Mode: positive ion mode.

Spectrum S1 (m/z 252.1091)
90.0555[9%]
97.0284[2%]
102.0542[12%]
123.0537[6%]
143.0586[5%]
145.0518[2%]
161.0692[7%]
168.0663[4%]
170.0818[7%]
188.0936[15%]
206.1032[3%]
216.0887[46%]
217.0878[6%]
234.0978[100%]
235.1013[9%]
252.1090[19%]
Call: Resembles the [M+H]+ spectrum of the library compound (CC(C)CC(NC(C=O)C(O)C(O)C(O)CO)C(=O)O, m/z 294.1547); the precursor differs by -C3H6. Likely C9H17NO7, observed as [M+H]+. The formula is firmer than the structure. It comes off at 0.3 min.
Peaks: 252.1090 C9H18NO7+ (precursor) | 234.0978 C9H16NO6+ (loss of H2O) | 216.0887 C9H14NO5+ (loss of 2 H2O) | 206.1032 C8H16NO5+ (loss of CH2O2) | 188.0936 C8H14NO4+ (loss of CH2O2 + H2O) | 170.0818 C8H12NO3+ (loss of CH6O4) | 168.0663 C8H10NO3+ (loss of CH8O4) | 97.0284 C5H5O2+ | 90.0555 C3H8NO2+

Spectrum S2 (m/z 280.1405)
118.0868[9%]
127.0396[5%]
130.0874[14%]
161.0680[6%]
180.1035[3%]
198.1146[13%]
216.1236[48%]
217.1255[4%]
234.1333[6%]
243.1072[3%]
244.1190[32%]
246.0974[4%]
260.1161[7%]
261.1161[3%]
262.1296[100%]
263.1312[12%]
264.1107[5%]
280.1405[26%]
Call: C11H22NO7+; most likely C11H21NO7 as [M+H]+. No structure assigned. It comes off at 0.3 min.
Peaks: 280.1405 C11H22NO7+ (precursor) | 262.1296 C11H20NO6+ (loss of H2O) | 244.1190 C11H18NO5+ (loss of 2 H2O) | 234.1333 C10H20NO5+ (loss of CH2O2) | 216.1236 C10H18NO4+ (loss of CH2O2 + H2O) | 130.0874 C6H12NO2+ | 127.0396 C6H7O3+ | 118.0868 C5H12NO2+
Chance of each structure for C11H21NO7 [M+H]+: 0.15 N-(1-Deoxy-1-fructosyl)valine, CC(C)C(NCC1(O)OC(CO)C(O)C1O)C(=O)O | 0.08 CC(C)C(NCC(=O)C(O)C(O)C(O)CO)C(=O)O | 0.07 N-(1-deoxy-fructopyranos-1-yl)-valine betaine, CC(C)C(NCC1(O)OCC(O)C(O)C1O)C(=O)O | 0.70 something else

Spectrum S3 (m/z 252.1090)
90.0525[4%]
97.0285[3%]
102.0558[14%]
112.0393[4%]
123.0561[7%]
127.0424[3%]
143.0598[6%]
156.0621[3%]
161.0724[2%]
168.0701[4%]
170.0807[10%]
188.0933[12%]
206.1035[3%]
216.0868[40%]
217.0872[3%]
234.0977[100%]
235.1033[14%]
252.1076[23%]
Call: C9H18NO7+; most likely C9H17NO7 as [M+H]+. No structure assigned. It comes off at 0.3 min.
Peaks: 252.1076 C9H18NO7+ (precursor) | 234.0977 C9H16NO6+ (loss of H2O) | 216.0868 C9H14NO5+ (loss of 2 H2O) | 188.0933 C8H14NO4+ (loss of CH2O2 + H2O) | 170.0807 C8H12NO3+ (loss of CH6O4) | 102.0558 C4H8NO2+
Chance of each structure for C9H17NO7 [M+H]+: 0.21 N-(1-Deoxy-1-fructosyl)alanine, CC(NCC1(O)OC(CO)C(O)C1O)C(=O)O | 0.16 N-(1-deoxy-fructopyranos-1-yl)-alanine betaine, CC(NCC1(O)OCC(O)C(O)C1O)C(=O)O | 0.14 CC(NC(C=O)C(O)C(O)C(O)CO)C(=O)O | 0.04 CC(NCC(=O)C(O)C(O)C(O)CO)C(=O)O | 0.45 something else

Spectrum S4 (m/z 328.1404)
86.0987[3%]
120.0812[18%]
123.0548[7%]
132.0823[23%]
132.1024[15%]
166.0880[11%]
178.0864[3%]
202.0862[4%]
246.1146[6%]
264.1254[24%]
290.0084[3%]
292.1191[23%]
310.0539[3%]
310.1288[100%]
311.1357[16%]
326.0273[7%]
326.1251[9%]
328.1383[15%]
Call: C15H22NO7+; most likely C15H21NO7 as [M+H]+. No structure assigned. It comes off at 0.4 min.
Peaks: 328.1383 C15H22NO7+ (precursor) | 311.1357 C15H21NO6+• | 310.1288 C15H20NO6+ (loss of H2O) | 292.1191 C15H18NO5+ (loss of 2 H2O) | 264.1254 C14H18NO4+ (loss of CH2O2 + H2O) | 246.1146 C14H16NO3+ (loss of CH6O4) | 202.0862 C12H12NO2+ | 132.1024 C6H14NO2+ | 120.0812 C8H10N+

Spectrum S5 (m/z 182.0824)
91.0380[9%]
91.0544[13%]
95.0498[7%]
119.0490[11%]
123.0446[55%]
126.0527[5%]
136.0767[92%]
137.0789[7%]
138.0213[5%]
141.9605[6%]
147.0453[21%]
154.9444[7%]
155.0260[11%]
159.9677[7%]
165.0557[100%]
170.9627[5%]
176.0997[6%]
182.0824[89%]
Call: Formula C9H11NO3, ion [M+H]+. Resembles Tyrosine (NC(Cc1ccc(O)cc1)C(=O)O) but not peak for peak; possibly an isomer. It comes off at 0.4 min.
Peaks: 182.0824 C9H12NO3+ (precursor) | 165.0557 C9H9O3+ (loss of NH3) | 147.0453 C9H7O2+ (loss of H2O + NH3) | 136.0767 C8H10NO+ (loss of CH2O2) | 123.0446 C7H7O2+ (loss of C2H5NO) | 119.0490 C8H7O+ (loss of CH5NO2) | 95.0498 C6H7O+ (loss of C3H5NO2) | 91.0544 C7H7+ (loss of C2H5NO3)

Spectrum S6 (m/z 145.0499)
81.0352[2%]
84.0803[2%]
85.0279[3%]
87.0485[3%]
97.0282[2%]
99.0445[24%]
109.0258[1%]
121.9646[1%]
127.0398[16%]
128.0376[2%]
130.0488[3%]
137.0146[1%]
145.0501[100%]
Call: The ion is C6H9O4+. It comes off at 0.4 min.
Peaks: 145.0501 C6H9O4+ (precursor) | 127.0398 C6H7O3+ (loss of H2O) | 99.0445 C5H7O2+ (loss of CH2O2) | 97.0282 C5H5O2+ (loss of CH4O2) | 85.0279 C4H5O2+ (loss of C2H4O2)

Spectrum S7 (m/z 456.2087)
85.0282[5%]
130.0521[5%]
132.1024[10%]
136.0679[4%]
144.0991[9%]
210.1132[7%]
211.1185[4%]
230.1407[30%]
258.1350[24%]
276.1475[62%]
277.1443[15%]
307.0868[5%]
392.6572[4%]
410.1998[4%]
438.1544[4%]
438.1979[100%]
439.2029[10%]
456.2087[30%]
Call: C18H34NO12+; most likely C18H33NO12 as [M+H]+. No structure assigned. It comes off at 0.6 min.
Peaks: 438.1979 C18H32NO11+ (loss of H2O) | 307.0868 C8H19O12+ | 277.1443 C16H21O4+ | 258.1350 C12H20NO5+ | 230.1407 C11H20NO4+ | 211.1185 C8H19O6+ | 210.1132 C11H16NO3+ | 132.1024 C6H14NO2+ | 85.0282 C4H5O2+
Chance of each structure for C18H33NO12 [M+H]+: 0.30 CC(C)CC(NCC1(O)OCC(O)C(OC2OC(CO)C(O)C(O)C2O)C1O)C(=O)O | 0.20 CC(C)CC(NCC1(O)OC(CO)C(OC2OC(CO)C(O)C(O)C2O)C1O)C(=O)O | 0.50 something else

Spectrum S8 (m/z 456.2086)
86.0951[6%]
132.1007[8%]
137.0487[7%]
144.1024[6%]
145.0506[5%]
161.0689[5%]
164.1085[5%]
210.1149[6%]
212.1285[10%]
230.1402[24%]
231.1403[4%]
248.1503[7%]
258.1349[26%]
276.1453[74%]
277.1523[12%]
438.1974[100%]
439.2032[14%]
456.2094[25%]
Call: C18H34NO12+; most likely C18H33NO12 as [M+H]+. No structure assigned. It comes off at 0.6 min.
Peaks: 456.2094 C18H34NO12+ (precursor) | 438.1974 C18H32NO11+ (loss of H2O) | 276.1453 C12H22NO6+ | 258.1349 C12H20NO5+ | 248.1503 C11H22NO5+ | 230.1402 C11H20NO4+ | 212.1285 C11H18NO3+ | 164.1085 C10H14NO+ | 145.0506 C6H9O4+ | 144.1024 C7H14NO2+
Chance of each structure for C18H33NO12 [M+H]+: 0.30 CC(C)CC(NCC1(O)OCC(O)C(OC2OC(CO)C(O)C(O)C2O)C1O)C(=O)O | 0.20 CC(C)CC(NCC1(O)OC(CO)C(OC2OC(CO)C(O)C(O)C2O)C1O)C(=O)O | 0.50 something else

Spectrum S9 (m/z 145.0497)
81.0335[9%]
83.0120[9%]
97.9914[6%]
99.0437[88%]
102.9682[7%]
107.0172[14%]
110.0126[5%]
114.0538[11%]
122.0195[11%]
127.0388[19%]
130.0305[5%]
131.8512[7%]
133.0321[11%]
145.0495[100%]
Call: The ion is C6H9O4+. It comes off at 1.0 min.
Peaks: 145.0495 C6H9O4+ (precursor) | 127.0388 C6H7O3+ (loss of H2O) | 99.0437 C5H7O2+ (loss of CH2O2) | 83.0120 C4H3O2+ (loss of C2H6O2) | 81.0335 C5H5O+ (loss of CH2O2 + H2O)

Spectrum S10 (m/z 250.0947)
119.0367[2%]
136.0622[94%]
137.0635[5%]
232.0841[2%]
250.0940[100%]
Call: The ion is C10H12N5O3+. It comes off at 1.1 min.
Peaks: 250.0940 C10H12N5O3+ (precursor) | 136.0622 C5H6N5+
Chance of each structure: 0.30 Adenosine, Nc1ncnc2c1ncn2C1OC(CO)C(O)C1O as [M+H-H2O]+ | 0.07 Nc1ncnc2c1ncn2C1OC(CO)=CC1O as [M+H]+ | 0.05 5-(6-aminopurin-9-yl)-3-hydroxyoxolane-2-carbaldehyde, Nc1ncnc2c1ncn2C1CC(O)C(C=O)O1 as [M+H]+ | 0.58 something else

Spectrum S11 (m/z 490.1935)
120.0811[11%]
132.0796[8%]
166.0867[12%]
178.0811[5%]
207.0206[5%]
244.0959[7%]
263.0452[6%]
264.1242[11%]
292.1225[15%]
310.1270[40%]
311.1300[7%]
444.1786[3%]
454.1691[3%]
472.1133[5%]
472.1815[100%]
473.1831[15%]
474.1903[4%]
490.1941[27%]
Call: C21H32NO12+; most likely C21H31NO12 as [M+H]+. No structure assigned. It comes off at 1.1 min.
Peaks: 490.1941 C21H32NO12+ (precursor) | 472.1815 C21H30NO11+ (loss of H2O) | 264.1242 C14H18NO4+ | 244.0959 C14H14NO3+ | 166.0867 C9H12NO2+ | 120.0811 C8H10N+
Chance of each structure for C21H31NO12 [M+H]+: 0.30 O=C(O)C(Cc1ccccc1)NCC1(O)OCC(O)C(OC2OC(CO)C(O)C(O)C2O)C1O | 0.05 O=C(O)C(Cc1ccccc1)NCC1(O)OC(CO)C(OC2OC(CO)C(O)C(O)C2O)C1O (in silico) | 0.65 something else

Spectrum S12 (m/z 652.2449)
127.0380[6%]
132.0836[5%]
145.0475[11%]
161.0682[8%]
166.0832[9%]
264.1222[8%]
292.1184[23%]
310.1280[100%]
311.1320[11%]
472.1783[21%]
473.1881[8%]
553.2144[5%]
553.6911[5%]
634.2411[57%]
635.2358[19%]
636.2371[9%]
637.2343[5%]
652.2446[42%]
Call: C27H42NO17+; most likely C27H41NO17 as [M+H]+. No structure assigned. It comes off at 1.3 min.
Peaks: 652.2446 C27H42NO17+ (precursor) | 553.2144 C23H37O15+ (loss of C4H5NO2) | 473.1881 C18H33O14+ | 310.1280 C15H20NO6+ | 292.1184 C15H18NO5+ | 264.1222 C14H18NO4+ | 127.0380 C6H7O3+
Chance of each structure for C27H41NO17 [M+H]+: 0.13 O=C(O)C(Cc1ccccc1)NCC1(O)OCC(O)C(OC2OC(CO)C(OC3OC(CO)C(O)C(O)C3O)C(O)C2O)C1O (in silico) | 0.87 something else

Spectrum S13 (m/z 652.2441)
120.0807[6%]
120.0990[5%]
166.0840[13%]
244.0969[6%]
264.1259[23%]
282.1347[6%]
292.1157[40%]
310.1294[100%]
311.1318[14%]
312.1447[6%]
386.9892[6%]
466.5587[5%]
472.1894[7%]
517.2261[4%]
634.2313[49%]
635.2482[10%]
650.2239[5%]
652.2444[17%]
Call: C27H42NO17+; most likely C27H41NO17 as [M+H]+. No structure assigned. It comes off at 1.4 min.
Peaks: 652.2444 C27H42NO17+ (precursor) | 635.2482 C27H41NO16+• | 634.2313 C27H40NO16+ (loss of H2O) | 517.2261 C24H37O12+ | 312.1447 C15H22NO6+ | 310.1294 C15H20NO6+ | 282.1347 C14H20NO5+ | 244.0969 C14H14NO3+ | 120.0807 C8H10N+

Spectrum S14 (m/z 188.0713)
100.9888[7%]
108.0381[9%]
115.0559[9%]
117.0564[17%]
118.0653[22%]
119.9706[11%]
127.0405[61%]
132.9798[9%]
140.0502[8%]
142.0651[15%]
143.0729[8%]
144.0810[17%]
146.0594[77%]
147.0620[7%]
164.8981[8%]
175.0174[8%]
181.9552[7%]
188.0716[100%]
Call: The ion is C11H10NO2+. It comes off at 1.4 min.
Peaks: 188.0716 C11H10NO2+ (precursor) | 146.0594 C9H8NO+ (loss of C2H2O) | 144.0810 C10H10N+ (loss of CO2) | 143.0729 C10H9N+• | 142.0651 C10H8N+ (loss of CH2O2) | 140.0502 C10H6N+ (loss of CH4O2) | 118.0653 C8H8N+ (loss of C3H2O2) | 117.0564 C8H7N+•

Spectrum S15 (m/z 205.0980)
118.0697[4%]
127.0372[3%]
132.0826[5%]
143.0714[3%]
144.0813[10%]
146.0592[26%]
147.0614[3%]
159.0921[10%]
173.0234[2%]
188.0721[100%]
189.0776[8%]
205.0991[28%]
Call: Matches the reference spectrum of Tryptophan. Formula C11H12N2O2, ion [M+H]+, structure NC(Cc1c[nH]c2ccccc12)C(=O)O. The isomer O=C(O)CNCc1c[nH]c2ccccc12 fits about as well. It comes off at 1.4 min.
Peaks: 205.0991 C11H13N2O2+ (precursor) | 188.0721 C11H10NO2+ (loss of NH3) | 159.0921 C10H11N2+ (loss of CH2O2) | 146.0592 C9H8NO+ (loss of C2H5NO) | 144.0813 C10H10N+ (loss of CH3NO2)

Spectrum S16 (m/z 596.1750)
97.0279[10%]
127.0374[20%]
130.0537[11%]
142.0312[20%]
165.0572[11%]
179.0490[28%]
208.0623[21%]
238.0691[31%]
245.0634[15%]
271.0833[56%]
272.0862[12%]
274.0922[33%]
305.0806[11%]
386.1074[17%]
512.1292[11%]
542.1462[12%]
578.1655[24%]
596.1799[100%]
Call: C23H27FN7O11+ fits the precursor and fragments; [M+H]+ of C23H26FN7O11. Structure not assigned. It comes off at 1.4 min.
Peaks: 596.1799 C23H27FN7O11+ (precursor) | 578.1655 C23H25FN7O10+ (loss of H2O) | 542.1462 C23H21FN7O8+ (loss of 3 H2O) | 142.0312 C6H5FNO2+ | 97.0279 C5H5O2+

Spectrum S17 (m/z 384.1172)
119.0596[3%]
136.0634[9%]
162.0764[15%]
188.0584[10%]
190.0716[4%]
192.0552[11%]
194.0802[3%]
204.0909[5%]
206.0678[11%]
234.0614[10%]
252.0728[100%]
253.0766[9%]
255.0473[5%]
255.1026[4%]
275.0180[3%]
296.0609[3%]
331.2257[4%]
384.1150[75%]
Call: [M+H]+ of C14H17N5O8. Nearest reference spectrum S-N6-succinyladenosine, O=C(O)CC(Nc1ncnc2c1ncn2C1OC(CO)C(O)C1O)C(=O)O; the fit is partial, so an isomer is as likely. It comes off at 1.7 min.
Peaks: 384.1150 C14H18N5O8+ (precursor) | 252.0728 C9H10N5O4+ | 162.0764 C6H12NO4+

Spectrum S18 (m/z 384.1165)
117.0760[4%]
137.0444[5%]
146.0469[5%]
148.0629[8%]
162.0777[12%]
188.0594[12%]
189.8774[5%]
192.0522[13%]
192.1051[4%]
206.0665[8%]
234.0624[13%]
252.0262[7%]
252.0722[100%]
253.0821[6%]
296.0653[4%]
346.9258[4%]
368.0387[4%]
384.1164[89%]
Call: Formula C14H17N5O8, ion [M+H]+. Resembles S-N6-succinyladenosine (O=C(O)CC(Nc1ncnc2c1ncn2C1OC(CO)C(O)C1O)C(=O)O) but not peak for peak; possibly an isomer. It comes off at 1.7 min.
Peaks: 384.1164 C14H18N5O8+ (precursor) | 192.0522 C7H6N5O2+ | 188.0594 C10H8N2O2+• | 148.0629 C6H6N5+

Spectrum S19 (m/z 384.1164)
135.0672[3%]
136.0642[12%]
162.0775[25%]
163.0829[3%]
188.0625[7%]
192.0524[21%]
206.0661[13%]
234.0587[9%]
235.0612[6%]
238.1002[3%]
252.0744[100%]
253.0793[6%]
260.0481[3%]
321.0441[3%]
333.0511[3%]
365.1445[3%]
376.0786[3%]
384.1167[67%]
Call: Tentative: S-N6-succinyladenosine (C14H17N5O8, [M+H]+), O=C(O)CC(Nc1ncnc2c1ncn2C1OC(CO)C(O)C1O)C(=O)O, or a close isomer. It comes off at 1.7 min.
Peaks: 384.1167 C14H18N5O8+ (precursor) | 192.0524 C7H6N5O2+ | 136.0642 C7H8N2O+•

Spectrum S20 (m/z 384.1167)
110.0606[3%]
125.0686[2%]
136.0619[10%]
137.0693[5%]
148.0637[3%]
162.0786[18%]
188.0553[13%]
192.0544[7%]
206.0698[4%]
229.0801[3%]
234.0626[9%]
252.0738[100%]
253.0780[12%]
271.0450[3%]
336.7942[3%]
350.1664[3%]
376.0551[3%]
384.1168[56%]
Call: Tentative: S-N6-succinyladenosine (C14H17N5O8, [M+H]+), OC(=O)C(CC(=O)O)Nc1ncnc2c1ncn2C1OC(CO)C(O)C1O, or a close isomer. It comes off at 1.7 min.
Peaks: 384.1168 C14H18N5O8+ (precursor) | 252.0738 C9H10N5O4+ | 188.0553 C7H10NO5+ | 162.0786 C7H8N5+

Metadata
Sample origin: Mus musculus
MS platform: maXis
Study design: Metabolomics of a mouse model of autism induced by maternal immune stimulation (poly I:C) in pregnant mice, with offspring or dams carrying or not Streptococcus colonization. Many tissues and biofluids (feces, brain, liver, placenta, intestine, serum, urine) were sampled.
Sample: treatment: poly I:C, no Streptococcus; material: liver
Dataset: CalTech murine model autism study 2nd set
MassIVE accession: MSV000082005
